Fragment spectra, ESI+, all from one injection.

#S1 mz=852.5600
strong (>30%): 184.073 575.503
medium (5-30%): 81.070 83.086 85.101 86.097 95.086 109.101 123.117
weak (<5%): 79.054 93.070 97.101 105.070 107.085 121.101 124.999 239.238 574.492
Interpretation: Ion formula C43H83NO13P+; adduct and structure open. Class: Glycerophospholipids. Estimated probability 0.99. Observed at 5.4 min.

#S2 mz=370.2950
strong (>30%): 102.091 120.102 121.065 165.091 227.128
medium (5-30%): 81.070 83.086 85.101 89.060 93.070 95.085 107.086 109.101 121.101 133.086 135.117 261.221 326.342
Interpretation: Ion formula C21H40NO4+; adduct and structure open. Class: Phenol ethers. Estimated probability 1.00. Observed at 5.4 min.

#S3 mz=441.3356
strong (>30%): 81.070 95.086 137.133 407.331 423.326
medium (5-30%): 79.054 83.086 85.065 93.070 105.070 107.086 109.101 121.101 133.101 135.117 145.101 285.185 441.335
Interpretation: Tentative composition C29H45O3+. Estimated probability 0.88. Observed at 5.4 min.

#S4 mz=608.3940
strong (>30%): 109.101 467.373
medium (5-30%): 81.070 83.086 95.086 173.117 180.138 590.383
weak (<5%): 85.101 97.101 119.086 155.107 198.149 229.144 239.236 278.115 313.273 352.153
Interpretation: Ion formula C30H59NO9P+; adduct and structure open. Class: Glycerophospholipids. Estimated probability 0.99. Observed at 5.5 min.

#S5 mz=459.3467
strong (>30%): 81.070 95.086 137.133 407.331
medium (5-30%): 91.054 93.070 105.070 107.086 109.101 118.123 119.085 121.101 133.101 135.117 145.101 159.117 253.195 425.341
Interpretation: Fragment formulas: 137.133 C10H17+, 133.101 C10H13+, 109.101 C8H13+, 107.086 C8H11+, 95.086 C7H11+, 81.070 C6H9+. Ion formula C29H47O4+; adduct and structure open. Class: Steroids and steroid derivatives. Estimated probability 0.99. Observed at 5.5 min.

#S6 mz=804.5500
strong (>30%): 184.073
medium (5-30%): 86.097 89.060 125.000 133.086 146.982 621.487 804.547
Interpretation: [M+H]+ of PC 38:7, C46H78NO8P. Estimated probability 0.91. Observed at 5.6 min.

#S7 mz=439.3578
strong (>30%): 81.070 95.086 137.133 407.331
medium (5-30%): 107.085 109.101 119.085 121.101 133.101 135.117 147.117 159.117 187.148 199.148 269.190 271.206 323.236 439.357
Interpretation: Fragments: 407.331 C29H43O+, 323.236 C23H31O+, 187.148 C14H19+, 137.133 C10H17+, 95.086 C7H11+, 81.070 C6H9+. Ion formula C30H47O2+; adduct and structure open. Estimated probability 0.99. Observed at 5.7 min.

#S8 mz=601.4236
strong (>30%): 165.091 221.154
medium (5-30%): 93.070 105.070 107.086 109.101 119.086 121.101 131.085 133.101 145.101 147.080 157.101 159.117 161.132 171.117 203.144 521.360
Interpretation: Fragments: 221.154 C14H21O2+, 203.144 C14H19O+, 165.091 C10H13O2+, 119.086 C9H11+. Ion formula C40H57O4+; adduct and structure open. Class: Prenol lipids. Estimated probability 1.00. Observed at 5.7 min.

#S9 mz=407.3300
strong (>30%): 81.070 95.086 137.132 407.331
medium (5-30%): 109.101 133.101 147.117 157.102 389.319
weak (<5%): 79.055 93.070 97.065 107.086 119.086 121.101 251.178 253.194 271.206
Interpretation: Tentative composition C29H43O+. Another ion of the same compound would help confirm this. Estimated probability 0.51. Observed at 5.8 min.

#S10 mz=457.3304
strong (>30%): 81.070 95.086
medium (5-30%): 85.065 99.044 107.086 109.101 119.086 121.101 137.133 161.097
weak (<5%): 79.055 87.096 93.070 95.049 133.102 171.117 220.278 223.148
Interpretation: Ion formula C29H45O4+; adduct and structure open. Estimated probability 0.96. Observed at 5.9 min.

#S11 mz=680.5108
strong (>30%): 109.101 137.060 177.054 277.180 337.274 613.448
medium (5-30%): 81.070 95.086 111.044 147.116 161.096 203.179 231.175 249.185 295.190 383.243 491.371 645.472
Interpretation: C39H70NO8+; most likely C39H66O8 as [M+NH4]+. No structure assigned. Estimated probability 0.94. Observed at 6.0 min.

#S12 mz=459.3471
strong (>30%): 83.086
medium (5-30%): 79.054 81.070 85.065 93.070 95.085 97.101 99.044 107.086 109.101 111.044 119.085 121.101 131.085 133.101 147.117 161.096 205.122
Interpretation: Ion formula C29H47O4+; adduct and structure open. Estimated probability 1.00. Observed at 6.0 min.

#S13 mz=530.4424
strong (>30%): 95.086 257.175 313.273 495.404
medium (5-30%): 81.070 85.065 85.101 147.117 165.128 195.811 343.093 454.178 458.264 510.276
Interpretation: Ion formula C30H60NO6+; adduct and structure open. Class: Glycerolipids. Estimated probability 0.99. Observed at 6.1 min.

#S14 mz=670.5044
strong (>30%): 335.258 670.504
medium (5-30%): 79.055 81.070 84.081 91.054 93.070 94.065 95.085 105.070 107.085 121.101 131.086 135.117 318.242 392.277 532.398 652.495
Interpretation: Precursor ion composition C41H68NO6+; no structure assigned. Observed at 6.6 min.

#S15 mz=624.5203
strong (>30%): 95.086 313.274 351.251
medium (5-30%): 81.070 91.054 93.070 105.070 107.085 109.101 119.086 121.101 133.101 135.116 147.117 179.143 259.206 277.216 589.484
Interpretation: C37H70NO6+; most likely C37H66O6 as [M+NH4]+. No structure assigned. Class: Glycerolipids. Estimated probability 0.99. Observed at 6.7 min.

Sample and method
Source: Cucumis melo
Acquired on: Q Exactive
Run details: material: root, start section; time: 5 days
Title: bacterized roots
Tags: Bacterized melon roots
